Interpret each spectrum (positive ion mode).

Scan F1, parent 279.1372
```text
"74.0600","100" (C3H8NO+)
"56.0494","91" (C3H6N+)
"215.1391","89" (C10H19N2O3+ (loss of CH4OS))
"169.1335","58" (C9H17N2O+ (loss of C2H6O3S))
"141.1022","58" (C7H13N2O+ (loss of C4H10O3S))
"70.0650","49" (C4H8N+)
"86.0964","42" (C5H12N+ (loss of C6H11NO4S))
"113.1073","36" (C6H13N2+ (loss of C5H10O4S))
"85.0396","35" (C3H5N2O+ (loss of C8H18O3S))
"84.0443","22" (C4H6NO+ (loss of C7H17NO3S))
"69.0698","19" (C5H9+)
"96.0807","18" (C6H10N+ (loss of C5H13NO4S))
"152.1071","16" (C9H14NO+ (loss of C2H9NO3S))
"120.0806","13" (C8H10N+ (loss of C3H13NO4S))
"73.0396","12" (C2H5N2O+)
"233.1317","10" (C10H21N2O2S+ (loss of CH2O2))
"116.0701","9" (C5H10NO2+ (loss of C6H13NO2S))
"124.0757","8" (C7H10NO+ (loss of C4H13NO3S))
"136.0756","7" (C8H10NO+ (loss of C3H13NO3S))
"124.1118","7" (C8H14N+ (loss of C3H9NO4S))
"187.1079","5" (C8H15N2O3+ (loss of C3H8OS))
"198.1124","4" (C10H16NO3+ (loss of CH7NOS))
```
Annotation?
C11H23N2O4S+; most likely C11H22N2O4S as [M+H]+. No structure assigned. Class: Carboxylic acids and derivatives. (p = 0.99). Retention 423 s. CE 50.

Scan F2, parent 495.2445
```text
"72.0807","100" (C4H10N+)
"203.1026","52" (C8H15N2O4+)
"231.0975","45" (C9H15N2O5+)
"74.0600","36" (C3H8NO+)
"140.0707","34" (C7H10NO2+)
"70.0649","24" (C4H8N+)
"102.0549","20" (C4H8NO2+)
"84.0444","19" (C4H6NO+)
"120.0803","15" (C8H10N+)
"101.0710","15" (C4H9N2O+)
"56.0494","13" (C3H6N+)
"166.0864","12" (C9H12NO2+)
"55.0542","10" (C4H7+)
"168.0656","9" (C8H10NO3+)
"112.0756","8" (C6H10NO+)
"185.0920","8" (C8H13N2O3+)
"127.0866","7" (C6H11N2O+)
"85.0284","5" (C4H5O2+)
"159.0758","5" (C6H11N2O3+)
"58.0650","4" (C3H8N+)
```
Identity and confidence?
Composition C23H35N4O8+; not identified further. Class: Carboxylic acids and derivatives. (p = 1.00). Retention 423 s. CE 50.

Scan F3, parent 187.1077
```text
"70.0650","100" (C4H8N+ (loss of C4H7NO3))
"187.1077","17" (C8H15N2O3+ precursor)
"109.0760","13" (C6H9N2+ (loss of C2H6O3))
"95.0603","11" (C5H7N2+ (loss of C3H8O3))
"151.0866","7" (C8H11N2O+ (loss of 2 H2O))
"123.0917","6" (C7H11N2+ (loss of CH2O2 + H2O))
"169.0975","5" (C8H13N2O2+ (loss of H2O))
```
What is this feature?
Composition C8H15N2O3+; not identified further. May be an in-source fragment. (p = 1.00). Retention 424 s. CE 50.

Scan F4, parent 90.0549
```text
"44.0494","100" (C2H6N+ (loss of CH2O2))
"90.0552","5" (C3H8NO2+ precursor)
```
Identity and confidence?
Composition C3H8NO2+; not identified further. (p = 1.00). Retention 424 s. CE 50.
Ranked candidates for C3H7NO2 [M+H]+: Alanine, CC(N)C(=O)O, p=5% | Sarcosine, CNCC(=O)O, p=4% | beta-Alanine, NCCC(=O)O, p=4% | other, p=87%

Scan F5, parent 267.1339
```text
"74.0599","100" (C3H8NO+ (loss of C10H11NO3))
"120.0806","79" (C8H10N+ phenylalanine immonium)
"166.0862","29" (C9H12NO2+ from *NC(Cc1ccccc1)C(=O)O)
"56.0494","21" (C3H6N+)
"84.0444","11" (C4H6NO+ (loss of C9H13NO3))
"58.0651","7" (C3H8N+)
"103.0541","6"
```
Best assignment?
H-Thr-Phe-OH, C13H18N2O4, [M+H]+, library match (level 2). SMILES CC(O)C(N)C(=O)NC(Cc1ccccc1)C(=O)O Stereochemistry is not determined. Belongs to Organic acids and derivatives / Carboxylic acids and derivatives. Retention 424 s. CE 50.

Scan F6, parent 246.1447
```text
"86.0964","100" (C5H12N+ (loss of C5H8N2O4))
"141.1024","57" (C7H13N2O+ (loss of C3H7NO3))
"166.0863","55" (C9H12NO2+ (loss of CH8N2O2))
"69.0698","52" (C5H9+ (loss of C5H11N3O4))
"87.0553","44" (C3H7N2O+ (loss of C7H13NO3))
"70.0651","44" (C4H8N+ (loss of C6H12N2O4))
"113.1073","43" (C6H13N2+ (loss of C4H7NO4))
"110.0236","39" (C5H4NO2+ (loss of C5H16N2O2))
"87.0997","34"
"85.0398","24" (C3H5N2O+ (loss of C7H15NO3))
"212.0918","24"
"84.0810","23" (C5H10N+ (loss of C5H10N2O4))
"98.0240","21" (C4H4NO2+ (loss of C6H16N2O2))
"70.0288","20" (C3H4NO+ (loss of C7H16N2O3))
"71.0686","18"
"187.1078","17" (C8H15N2O3+ (loss of C2H5NO))
"96.0814","10" (C6H10N+ (loss of C4H10N2O4))
"124.0390","9" (C6H6NO2+ (loss of C4H14N2O2))
"183.1126","9" (C9H15N2O2+ (loss of CH5NO2))
"132.1015","8" (C6H14NO2+ (loss of C4H6N2O2))
"72.0810","8" (C4H10N+ (loss of C6H10N2O4))
"149.8117","7"
```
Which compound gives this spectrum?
C10H20N3O4+; most likely C10H19N3O4 as [M+H]+. No structure assigned. Class: Carboxylic acids and derivatives. (p = 1.00). Retention 424 s. CE 50.

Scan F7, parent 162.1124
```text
"162.1125","100" (C7H16NO3+ precursor)
"60.0807","59" (C3H10N+ (loss of C4H6O3))
"103.0389","58" (C4H7O3+ (loss of C3H9N))
"85.0284","30" (C4H5O2+ (loss of C3H11NO))
"43.0178","24" (C2H3O+ (loss of C5H13NO2))
"102.0913","20" (C5H12NO+ (loss of C2H4O2))
"57.0334","7" (C3H5O+ (loss of C4H11NO2))
```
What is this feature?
Composition C7H16NO3+; not identified further. Class: Organonitrogen compounds. (p = 1.00). Retention 425 s. CE 50.

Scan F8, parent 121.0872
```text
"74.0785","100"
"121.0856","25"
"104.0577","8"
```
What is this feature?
No annotation. Retention 425 s. CE 50.

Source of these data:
Organism or sample type: Escherichia coli
Mass spectrometer: Thermo Orbitrap Exploris 240
Run details: dose: 4x MIC; strain: clinical isolate; material: culture supernatant; time: 2 h
Title: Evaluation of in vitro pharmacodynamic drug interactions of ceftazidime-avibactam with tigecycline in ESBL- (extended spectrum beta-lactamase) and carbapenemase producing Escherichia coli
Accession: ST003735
